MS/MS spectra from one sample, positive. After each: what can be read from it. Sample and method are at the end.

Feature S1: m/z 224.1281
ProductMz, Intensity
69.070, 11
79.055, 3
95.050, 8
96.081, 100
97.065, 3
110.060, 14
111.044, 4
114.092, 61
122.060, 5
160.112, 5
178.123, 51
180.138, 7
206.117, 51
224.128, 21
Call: Ion formula C12H18NO3+; adduct and structure open. Estimated probability 1.00. tR 251 s.
Peak assignments: 69.070: C5H9+ | 95.050: C6H7O+ | 96.081: C6H10N+ | 110.060: C6H8NO+ | 111.044: C6H7O2+ | 114.092: C6H12NO+ | 122.060: C7H8NO+ | 160.112: C11H14N+ (loss of CH2O2 + H2O) | 178.123: C11H16NO+ (loss of CH2O2) | 180.138: C11H18NO+ (loss of CO2) | 206.117: C12H16NO2+ (loss of H2O) | 224.128: C12H18NO3+ (precursor)

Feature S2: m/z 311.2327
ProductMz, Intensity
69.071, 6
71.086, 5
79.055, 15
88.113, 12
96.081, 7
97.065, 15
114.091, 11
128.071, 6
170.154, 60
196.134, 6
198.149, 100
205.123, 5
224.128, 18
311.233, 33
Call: Ion formula C17H31N2O3+; adduct and structure open. Estimated probability 0.99. tR 348 s.
Peak assignments: 69.071: C5H9+ | 71.086: C5H11+ | 79.055: C6H7+ | 88.113: C5H14N+ | 96.081: C6H10N+ | 97.065: C6H9O+ | 114.091: C6H12NO+ | 128.071: C6H10NO2+ | 170.154: C10H20NO+ | 196.134: C11H18NO2+ | 198.149: C11H20NO2+ | 224.128: C12H18NO3+ (loss of C5H13N) | 311.233: C17H31N2O3+ (precursor)

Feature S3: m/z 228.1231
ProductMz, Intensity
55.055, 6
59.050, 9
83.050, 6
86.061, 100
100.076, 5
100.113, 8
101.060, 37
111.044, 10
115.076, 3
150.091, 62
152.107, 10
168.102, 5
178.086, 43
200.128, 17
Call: Ion formula C11H18NO4+; adduct and structure open. Estimated probability 1.00. tR 241 s.
Peak assignments: 55.055: C4H7+ | 59.050: C3H7O+ | 83.050: C5H7O+ | 86.061: C4H8NO+ | 100.076: C5H10NO+ | 100.113: C6H14N+ | 101.060: C5H9O2+ | 111.044: C6H7O2+ | 150.091: C9H12NO+ (loss of C2H6O3) | 152.107: C9H14NO+ (loss of C2H4O3) | 168.102: C9H14NO2+ (loss of C2H4O2) | 178.086: C10H12NO2+ (loss of CH6O2) | 200.128: C10H18NO3+ (loss of CO)

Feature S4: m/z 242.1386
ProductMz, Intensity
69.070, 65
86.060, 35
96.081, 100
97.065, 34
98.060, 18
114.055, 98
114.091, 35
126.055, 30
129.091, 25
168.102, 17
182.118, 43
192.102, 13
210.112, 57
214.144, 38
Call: Ion formula C12H20NO4+; adduct and structure open. Likely class: Fatty Acyls. Estimated probability 1.00. tR 292 s.
Peak assignments: 69.070: C5H9+ | 86.060: C4H8NO+ | 96.081: C6H10N+ | 97.065: C6H9O+ | 98.060: C5H8NO+ | 114.055: C5H8NO2+ | 114.091: C6H12NO+ | 126.055: C6H8NO2+ | 129.091: C7H13O2+ | 168.102: C9H14NO2+ (loss of C3H6O2) | 182.118: C10H16NO2+ (loss of C2H4O2) | 192.102: C11H14NO2+ (loss of CH6O2) | 210.112: C11H16NO3+ (loss of CH4O) | 214.144: C11H20NO3+ (loss of CO)

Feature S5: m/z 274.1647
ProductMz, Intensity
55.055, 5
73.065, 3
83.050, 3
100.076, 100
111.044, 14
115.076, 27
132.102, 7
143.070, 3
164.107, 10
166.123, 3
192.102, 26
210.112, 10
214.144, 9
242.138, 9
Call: C13H24NO5+; most likely C13H23NO5 as [M+H]+. No structure assigned. Likely class: Fatty Acyls. Estimated probability 0.99. tR 279 s.
Peak assignments: 55.055: C4H7+ | 100.076: C5H10NO+ | 111.044: C6H7O2+ | 115.076: C6H11O2+ | 132.102: C6H14NO2+ | 164.107: C10H14NO+ | 192.102: C11H14NO2+ (loss of C2H10O3) | 210.112: C11H16NO3+ (loss of C2H8O2) | 214.144: C11H20NO3+ (loss of C2H4O2) | 242.138: C12H20NO4+ (loss of CH4O)

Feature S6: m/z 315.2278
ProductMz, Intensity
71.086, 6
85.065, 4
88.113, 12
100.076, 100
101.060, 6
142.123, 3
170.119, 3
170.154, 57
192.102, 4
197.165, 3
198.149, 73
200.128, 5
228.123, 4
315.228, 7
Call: C16H31N2O4+; most likely C16H30N2O4 as [M+H]+. No structure assigned. Estimated probability 0.98. tR 297 s.
Peak assignments: 71.086: C5H11+ | 85.065: C5H9O+ | 88.113: C5H14N+ | 100.076: C5H10NO+ | 101.060: C5H9O2+ | 170.154: C10H20NO+ | 198.149: C11H20NO2+ | 200.128: C10H18NO3+ | 315.228: C16H31N2O4+ (precursor)
Chance of each structure for C16H30N2O4 [M+H]+: CCCCCNC(=O)CCCCC(=O)NCCCCC(=O)O (in silico) (0.11) | none of these (0.89)

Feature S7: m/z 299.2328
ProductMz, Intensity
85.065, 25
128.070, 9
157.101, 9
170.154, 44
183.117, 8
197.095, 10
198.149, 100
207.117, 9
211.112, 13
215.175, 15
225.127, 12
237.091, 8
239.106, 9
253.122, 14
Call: Ion formula C16H31N2O3+; adduct and structure open. Estimated probability 0.91. tR 342 s.
Peak assignments: 85.065: C5H9O+ | 128.070: C6H10NO2+ | 157.101: C12H13+ | 170.154: C10H20NO+ | 198.149: C11H20NO2+ | 215.175: C11H23N2O2+ (loss of C5H8O)

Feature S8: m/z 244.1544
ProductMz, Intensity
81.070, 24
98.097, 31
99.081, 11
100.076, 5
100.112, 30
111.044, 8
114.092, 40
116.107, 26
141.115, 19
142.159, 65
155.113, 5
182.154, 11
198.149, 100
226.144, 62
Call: Ion formula C12H22NO4+; adduct and structure open. Estimated probability 1.00. tR 263 s.
Peak assignments: 81.070: C6H9+ | 98.097: C6H12N+ | 99.081: C6H11O+ | 100.076: C5H10NO+ | 100.112: C6H14N+ | 111.044: C6H7O2+ | 114.092: C6H12NO+ | 116.107: C6H14NO+ | 142.159: C9H20N+ | 182.154: C11H20NO+ (loss of CH2O3) | 198.149: C11H20NO2+ (loss of CH2O2) | 226.144: C12H20NO3+ (loss of H2O)

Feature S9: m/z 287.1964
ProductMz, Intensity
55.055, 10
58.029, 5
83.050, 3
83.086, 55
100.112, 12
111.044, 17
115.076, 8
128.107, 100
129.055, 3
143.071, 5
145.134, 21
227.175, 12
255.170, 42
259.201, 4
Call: Ion formula C14H27N2O4+; adduct and structure open. Estimated probability 1.00. tR 242 s.
Peak assignments: 55.055: C4H7+ | 58.029: C2H4NO+ | 83.086: C6H11+ | 100.112: C6H14N+ | 111.044: C6H7O2+ | 115.076: C6H11O2+ | 128.107: C7H14NO+ | 143.071: C7H11O3+ | 145.134: C7H17N2O+ | 227.175: C12H23N2O2+ (loss of C2H4O2) | 255.170: C13H23N2O3+ (loss of CH4O) | 259.201: C13H27N2O3+ (loss of CO)

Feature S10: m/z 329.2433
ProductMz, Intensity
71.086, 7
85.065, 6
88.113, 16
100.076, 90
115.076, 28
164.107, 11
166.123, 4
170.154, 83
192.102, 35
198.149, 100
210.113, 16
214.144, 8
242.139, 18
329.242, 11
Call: Ion formula C17H33N2O4+; adduct and structure open. Estimated probability 0.99. tR 364 s.
Peak assignments: 71.086: C5H11+ | 85.065: C5H9O+ | 88.113: C5H14N+ | 100.076: C5H10NO+ | 115.076: C6H11O2+ | 164.107: C10H14NO+ | 170.154: C10H20NO+ | 198.149: C11H20NO2+ | 214.144: C11H20NO3+ | 242.139: C12H20NO4+ (loss of C5H13N) | 329.242: C17H33N2O4+ (precursor)

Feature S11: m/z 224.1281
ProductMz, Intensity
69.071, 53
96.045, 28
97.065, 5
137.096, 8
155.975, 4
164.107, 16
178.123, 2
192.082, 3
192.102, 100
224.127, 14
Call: Ion formula C12H18NO3+; adduct and structure open. Estimated probability 0.99. tR 273 s.
Peak assignments: 69.071: C5H9+ | 96.045: C5H6NO+ | 97.065: C6H9O+ | 137.096: C9H13O+ (loss of C3H5NO2) | 164.107: C10H14NO+ (loss of C2H4O2) | 192.102: C11H14NO2+ (loss of CH4O) | 224.127: C12H18NO3+ (precursor)

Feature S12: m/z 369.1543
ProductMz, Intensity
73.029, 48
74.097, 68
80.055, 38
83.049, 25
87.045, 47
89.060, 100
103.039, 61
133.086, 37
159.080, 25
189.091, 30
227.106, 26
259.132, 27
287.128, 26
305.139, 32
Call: Ion formula C18H25O8+; adduct and structure open. Estimated probability 0.90. tR 265 s.
Peak assignments: 73.029: C3H5O2+ | 83.049: C5H7O+ | 87.045: C4H7O2+ | 89.060: C4H9O2+ | 103.039: C4H7O3+ | 133.086: C6H13O3+ | 159.080: C11H11O+ | 189.091: C12H13O2+ | 287.128: C17H19O4+ (loss of CH6O4) | 305.139: C17H21O5+ (loss of CH2O2 + H2O)

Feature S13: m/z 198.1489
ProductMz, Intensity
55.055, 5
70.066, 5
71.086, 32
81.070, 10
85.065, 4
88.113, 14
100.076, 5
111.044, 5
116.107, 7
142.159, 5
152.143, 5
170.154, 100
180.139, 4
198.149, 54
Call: Ion formula C11H20NO2+; adduct and structure open. Estimated probability 1.00. tR 262 s.
Peak assignments: 55.055: C4H7+ | 70.066: C4H8N+ | 71.086: C5H11+ | 81.070: C6H9+ | 85.065: C5H9O+ | 88.113: C5H14N+ | 100.076: C5H10NO+ (loss of C6H10O) | 111.044: C6H7O2+ (loss of C5H13N) | 116.107: C6H14NO+ (loss of C5H6O) | 142.159: C9H20N+ (loss of C2O2) | 152.143: C10H18N+ (loss of CH2O2) | 170.154: C10H20NO+ (loss of CO) | 180.139: C11H18NO+ (loss of H2O) | 198.149: C11H20NO2+ (precursor)

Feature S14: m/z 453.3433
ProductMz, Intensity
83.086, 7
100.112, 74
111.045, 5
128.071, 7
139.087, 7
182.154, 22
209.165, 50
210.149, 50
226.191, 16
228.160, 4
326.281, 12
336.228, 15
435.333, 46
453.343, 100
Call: Ion formula C24H45N4O4+; adduct and structure open. Likely class: Lactams. Estimated probability 1.00. tR 244 s.
Peak assignments: 83.086: C6H11+ | 100.112: C6H14N+ | 111.045: C6H7O2+ | 128.071: C6H10NO2+ | 139.087: C7H11N2O+ | 182.154: C11H20NO+ | 209.165: C12H21N2O+ | 210.149: C12H20NO2+ | 226.191: C12H24N3O+ | 228.160: C12H22NO3+ | 326.281: C18H36N3O2+ | 453.343: C24H45N4O4+ (precursor)

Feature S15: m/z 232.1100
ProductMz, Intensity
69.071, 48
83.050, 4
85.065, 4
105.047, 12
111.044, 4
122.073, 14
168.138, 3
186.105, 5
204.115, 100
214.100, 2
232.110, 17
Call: Ion formula C11H19ClNO2+; adduct and structure open. Estimated probability 0.99. tR 381 s.
Peak assignments: 69.071: C5H9+ | 83.050: C5H7O+ | 85.065: C5H9O+ | 105.047: C5H10Cl+ | 111.044: C6H7O2+ | 122.073: C5H13ClN+ | 186.105: C10H17ClN+ (loss of CH2O2) | 204.115: C10H19ClNO+ (loss of CO) | 232.110: C11H19ClNO2+ (precursor)

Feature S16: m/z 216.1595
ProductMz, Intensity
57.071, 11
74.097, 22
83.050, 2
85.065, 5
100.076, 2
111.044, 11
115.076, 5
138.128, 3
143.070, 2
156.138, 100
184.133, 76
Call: Ion formula C11H22NO3+; adduct and structure open. Likely class: Fatty Acyls. Estimated probability 1.00. tR 311 s.
Peak assignments: 57.071: C4H9+ | 74.097: C4H12N+ | 85.065: C5H9O+ | 111.044: C6H7O2+ | 115.076: C6H11O2+ | 156.138: C9H18NO+ (loss of C2H4O2) | 184.133: C10H18NO2+ (loss of CH4O)

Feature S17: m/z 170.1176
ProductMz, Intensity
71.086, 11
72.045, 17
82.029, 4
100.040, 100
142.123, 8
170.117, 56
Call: Ion formula C9H16NO2+; adduct and structure open. May be an in-source fragment. Estimated probability 1.00. tR 314 s.
Peak assignments: 71.086: C5H11+ (loss of C4H5NO2) | 72.045: C3H6NO+ (loss of C6H10O) | 100.040: C4H6NO2+ (loss of C5H10) | 142.123: C8H16NO+ (loss of CO) | 170.117: C9H16NO2+ (precursor)

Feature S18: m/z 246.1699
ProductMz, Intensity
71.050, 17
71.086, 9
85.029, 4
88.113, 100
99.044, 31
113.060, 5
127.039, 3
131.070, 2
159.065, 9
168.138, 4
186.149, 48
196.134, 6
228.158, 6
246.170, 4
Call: Ion formula C12H24NO4+; adduct and structure open. Estimated probability 0.99. tR 292 s.
Peak assignments: 71.050: C4H7O+ | 71.086: C5H11+ | 88.113: C5H14N+ | 99.044: C5H7O2+ | 113.060: C6H9O2+ | 159.065: C7H11O4+ (loss of C5H13N) | 186.149: C10H20NO2+ (loss of C2H4O2) | 196.134: C11H18NO2+ (loss of CH6O2) | 246.170: C12H24NO4+ (precursor)

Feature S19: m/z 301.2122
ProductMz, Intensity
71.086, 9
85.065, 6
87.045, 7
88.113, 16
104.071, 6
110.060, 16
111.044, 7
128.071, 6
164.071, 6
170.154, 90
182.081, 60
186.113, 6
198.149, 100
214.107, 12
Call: C15H29N2O4+; most likely C15H28N2O4 as [M+H]+. No structure assigned. Likely class: Carboxylic acids and derivatives. Estimated probability 0.98. tR 312 s.
Peak assignments: 71.086: C5H11+ | 85.065: C5H9O+ | 87.045: C4H7O2+ | 88.113: C5H14N+ | 104.071: C4H10NO2+ | 110.060: C6H8NO+ | 111.044: C6H7O2+ | 128.071: C6H10NO2+ | 164.071: C9H10NO2+ | 170.154: C10H20NO+ | 186.113: C9H16NO3+ | 198.149: C11H20NO2+ | 214.107: C10H16NO4+ (loss of C5H13N)

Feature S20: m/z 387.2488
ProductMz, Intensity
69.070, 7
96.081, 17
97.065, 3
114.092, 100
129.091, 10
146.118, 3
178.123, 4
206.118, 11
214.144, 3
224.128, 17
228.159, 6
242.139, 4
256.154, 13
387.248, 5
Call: C19H35N2O6+; most likely C19H34N2O6 as [M+H]+. No structure assigned. Estimated probability 1.00. tR 289 s.
Peak assignments: 69.070: C5H9+ | 96.081: C6H10N+ | 114.092: C6H12NO+ | 129.091: C7H13O2+ | 206.118: C12H16NO2+ | 224.128: C12H18NO3+ | 228.159: C12H22NO3+ | 242.139: C12H20NO4+ | 256.154: C13H22NO4+ | 387.248: C19H35N2O6+ (precursor)

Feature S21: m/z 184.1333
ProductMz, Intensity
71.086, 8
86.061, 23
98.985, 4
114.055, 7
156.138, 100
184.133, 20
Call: Ion formula C10H18NO2+; adduct and structure open. Estimated probability 1.00. tR 266 s.
Peak assignments: 71.086: C5H11+ | 86.061: C4H8NO+ (loss of C6H10O) | 114.055: C5H8NO2+ (loss of C5H10) | 156.138: C9H18NO+ (loss of CO) | 184.133: C10H18NO2+ (precursor)

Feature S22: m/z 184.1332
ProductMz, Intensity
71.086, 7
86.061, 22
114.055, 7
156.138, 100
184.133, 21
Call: Ion formula C10H18NO2+; adduct and structure open. Estimated probability 1.00. tR 348 s.
Peak assignments: 71.086: C5H11+ | 86.061: C4H8NO+ (loss of C6H10O) | 114.055: C5H8NO2+ (loss of C5H10) | 156.138: C9H18NO+ (loss of CO) | 184.133: C10H18NO2+ (precursor)

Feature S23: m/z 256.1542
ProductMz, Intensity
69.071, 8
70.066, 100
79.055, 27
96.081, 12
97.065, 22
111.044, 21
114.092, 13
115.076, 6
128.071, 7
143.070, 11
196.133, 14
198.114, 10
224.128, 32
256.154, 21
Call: Ion formula C13H22NO4+; adduct and structure open. Estimated probability 0.99. tR 264 s.
Peak assignments: 69.071: C5H9+ | 70.066: C4H8N+ | 79.055: C6H7+ | 96.081: C6H10N+ | 97.065: C6H9O+ | 111.044: C6H7O2+ | 114.092: C6H12NO+ | 115.076: C6H11O2+ | 128.071: C6H10NO2+ | 143.070: C7H11O3+ | 196.133: C11H18NO2+ (loss of C2H4O2) | 224.128: C12H18NO3+ (loss of CH4O) | 256.154: C13H22NO4+ (precursor)

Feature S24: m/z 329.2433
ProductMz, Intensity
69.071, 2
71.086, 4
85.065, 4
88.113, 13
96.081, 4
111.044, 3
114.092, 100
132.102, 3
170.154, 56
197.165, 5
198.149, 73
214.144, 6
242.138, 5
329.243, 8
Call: Ion formula C17H33N2O4+; adduct and structure open. Likely class: Fatty Acyls. Estimated probability 1.00. tR 328 s.
Peak assignments: 71.086: C5H11+ | 85.065: C5H9O+ | 88.113: C5H14N+ | 114.092: C6H12NO+ | 170.154: C10H20NO+ | 197.165: C11H21N2O+ | 198.149: C11H20NO2+ | 214.144: C11H20NO3+ | 329.243: C17H33N2O4+ (precursor)

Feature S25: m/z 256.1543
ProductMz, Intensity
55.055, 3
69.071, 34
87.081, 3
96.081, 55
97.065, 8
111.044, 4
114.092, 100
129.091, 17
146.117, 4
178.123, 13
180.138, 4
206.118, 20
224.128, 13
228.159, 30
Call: Ion formula C13H22NO4+; adduct and structure open. Likely class: Fatty Acyls. Estimated probability 1.00. tR 323 s.
Peak assignments: 69.071: C5H9+ | 96.081: C6H10N+ | 97.065: C6H9O+ | 114.092: C6H12NO+ | 129.091: C7H13O2+ | 178.123: C11H16NO+ (loss of C2H6O3) | 206.118: C12H16NO2+ (loss of CH6O2) | 224.128: C12H18NO3+ (loss of CH4O) | 228.159: C12H22NO3+ (loss of CO)

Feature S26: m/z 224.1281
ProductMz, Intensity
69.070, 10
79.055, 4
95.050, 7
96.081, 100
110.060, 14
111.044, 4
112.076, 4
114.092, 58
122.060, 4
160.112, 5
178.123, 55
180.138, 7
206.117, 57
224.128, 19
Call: Ion formula C12H18NO3+; adduct and structure open. Estimated probability 1.00. tR 325 s.
Peak assignments: 69.070: C5H9+ | 95.050: C6H7O+ | 96.081: C6H10N+ | 110.060: C6H8NO+ | 114.092: C6H12NO+ | 122.060: C7H8NO+ | 160.112: C11H14N+ (loss of CH2O2 + H2O) | 178.123: C11H16NO+ (loss of CH2O2) | 180.138: C11H18NO+ (loss of CO2) | 206.117: C12H16NO2+ (loss of H2O) | 224.128: C12H18NO3+ (precursor)

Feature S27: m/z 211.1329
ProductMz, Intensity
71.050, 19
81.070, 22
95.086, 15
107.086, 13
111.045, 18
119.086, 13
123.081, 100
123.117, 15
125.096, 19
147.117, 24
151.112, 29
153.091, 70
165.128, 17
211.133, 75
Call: Ion formula C12H19O3+; adduct and structure open. Estimated probability 1.00. tR 375 s.
Peak assignments: 71.050: C4H7O+ | 81.070: C6H9+ | 95.086: C7H11+ | 107.086: C8H11+ | 111.045: C6H7O2+ | 119.086: C9H11+ (loss of C3H8O3) | 123.081: C8H11O+ (loss of C4H8O2) | 123.117: C9H15+ (loss of C3H4O3) | 125.096: C8H13O+ (loss of C4H6O2) | 147.117: C11H15+ (loss of CH2O2 + H2O) | 151.112: C10H15O+ (loss of C2H4O2) | 153.091: C9H13O2+ (loss of C3H6O) | 165.128: C11H17O+ (loss of CH2O2) | 211.133: C12H19O3+ (precursor)

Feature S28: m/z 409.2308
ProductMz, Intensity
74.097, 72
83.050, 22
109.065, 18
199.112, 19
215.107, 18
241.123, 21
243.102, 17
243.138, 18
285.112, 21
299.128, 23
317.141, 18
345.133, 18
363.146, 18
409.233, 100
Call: C19H34N2NaO6+; most likely C19H34N2O6 as [M+Na]+. No structure assigned. Another ion of the same compound would help confirm this. Estimated probability 0.93. tR 290 s.
Peak assignments: 74.097: C4H12N+ | 83.050: C5H7O+ | 109.065: C7H9O+ | 199.112: C14H15O+ | 215.107: C14H15O2+ | 241.123: C16H17O2+ | 243.138: C16H19O2+ | 409.233: C19H34N2NaO6+ (precursor)

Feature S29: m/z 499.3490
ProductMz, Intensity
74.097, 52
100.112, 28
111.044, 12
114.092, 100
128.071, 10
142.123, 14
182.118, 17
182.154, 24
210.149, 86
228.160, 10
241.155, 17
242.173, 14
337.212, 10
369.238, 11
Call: C25H47N4O6+; most likely C25H46N4O6 as [M+H]+. No structure assigned. Likely class: Fatty Acyls. Estimated probability 0.95. tR 273 s.
Peak assignments: 74.097: C4H12N+ | 100.112: C6H14N+ | 111.044: C6H7O2+ | 114.092: C6H12NO+ | 128.071: C6H10NO2+ | 142.123: C8H16NO+ | 182.118: C10H16NO2+ | 182.154: C11H20NO+ | 210.149: C12H20NO2+ | 228.160: C12H22NO3+ | 241.155: C12H21N2O3+

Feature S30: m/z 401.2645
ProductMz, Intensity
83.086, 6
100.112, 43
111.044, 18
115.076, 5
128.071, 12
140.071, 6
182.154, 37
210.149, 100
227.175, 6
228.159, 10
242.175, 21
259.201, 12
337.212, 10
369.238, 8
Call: C20H37N2O6+; most likely C20H36N2O6 as [M+H]+. No structure assigned. Likely class: Fatty Acyls. Estimated probability 1.00. tR 342 s.
Peak assignments: 83.086: C6H11+ | 100.112: C6H14N+ | 111.044: C6H7O2+ | 115.076: C6H11O2+ | 128.071: C6H10NO2+ | 140.071: C7H10NO2+ | 182.154: C11H20NO+ | 210.149: C12H20NO2+ | 227.175: C12H23N2O2+ | 228.159: C12H22NO3+ | 242.175: C13H24NO3+ | 259.201: C13H27N2O3+
Chance of each structure for C20H36N2O6 [M+H]+: COC(=O)CCCCC(=O)NCCCCCCNC(=O)CCCCC(=O)OC (0.24) | O=C(O)CCCCCC(=O)NCCCCCCNC(=O)CCCCCC(=O)O (0.03) | none of these (0.73)

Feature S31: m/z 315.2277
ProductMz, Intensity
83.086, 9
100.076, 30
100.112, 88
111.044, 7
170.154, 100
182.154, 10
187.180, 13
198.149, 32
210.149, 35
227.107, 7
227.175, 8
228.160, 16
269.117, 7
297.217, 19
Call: C16H31N2O4+; most likely C16H30N2O4 as [M+H]+. No structure assigned. Estimated probability 0.94. tR 259 s.
Peak assignments: 83.086: C6H11+ | 100.076: C5H10NO+ | 100.112: C6H14N+ | 111.044: C6H7O2+ | 170.154: C10H20NO+ | 182.154: C11H20NO+ | 187.180: C10H23N2O+ | 198.149: C11H20NO2+ | 210.149: C12H20NO2+ | 228.160: C12H22NO3+ (loss of C4H9NO) | 297.217: C16H29N2O3+ (loss of H2O)

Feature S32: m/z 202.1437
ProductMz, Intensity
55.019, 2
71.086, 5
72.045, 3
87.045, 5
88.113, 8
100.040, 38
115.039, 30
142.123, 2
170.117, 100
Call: C10H20NO3+; most likely C10H19NO3 as [M+H]+. No structure assigned. Likely class: Fatty Acyls. Estimated probability 0.99. tR 314 s.
Peak assignments: 71.086: C5H11+ | 87.045: C4H7O2+ | 88.113: C5H14N+ | 100.040: C4H6NO2+ | 115.039: C5H7O3+ (loss of C5H13N) | 170.117: C9H16NO2+ (loss of CH4O)
Chance of each structure for C10H19NO3 [M+H]+: methyl 4-(3-methylbutylamino)-4-oxobutanoate, COC(=O)CCC(=O)NCCC(C)C (0.14) | methyl 4-oxo-4-(pentylamino)butanoate, CCCCCNC(=O)CCC(=O)OC (0.12) | none of these (0.74)

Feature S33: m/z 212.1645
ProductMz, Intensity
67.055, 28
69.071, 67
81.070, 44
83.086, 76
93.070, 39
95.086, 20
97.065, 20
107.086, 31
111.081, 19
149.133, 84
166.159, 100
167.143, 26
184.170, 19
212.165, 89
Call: Level 3: related to the [M+H-H2O]+ ion of Dodecanedioic acid, O=C(O)CCCCCCCCCCC(=O)O, with +HN -O (-0.9840 Da). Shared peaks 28, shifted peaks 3. That gives C12H22NO2+. Suggests O replaced by NH (such as acid to amide). The formula is firmer than the structure. tR 359 s.
Peak assignments: 67.055: C5H7+ | 69.071: C5H9+ | 81.070: C6H9+ | 83.086: C6H11+ | 93.070: C7H9+ | 95.086: C7H11+ | 97.065: C6H9O+ | 107.086: C8H11+ | 111.081: C7H11O+ | 149.133: C11H17+ (loss of CH5NO2) | 166.159: C11H20N+ (loss of CH2O2) | 167.143: C11H19O+ (loss of CH3NO) | 212.165: C12H22NO2+ (precursor)

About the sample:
Source given for the study: environmental samples
MS platform: Q Exactive HF
Preparation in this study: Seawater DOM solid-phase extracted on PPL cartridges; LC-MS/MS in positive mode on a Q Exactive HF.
This injection: method: LC-MS/MS positive mode, Q Exactive HF; setting: incubation experiment E3; extract: PPL solid-phase extraction; material: seawater dissolved organic matter
Dataset: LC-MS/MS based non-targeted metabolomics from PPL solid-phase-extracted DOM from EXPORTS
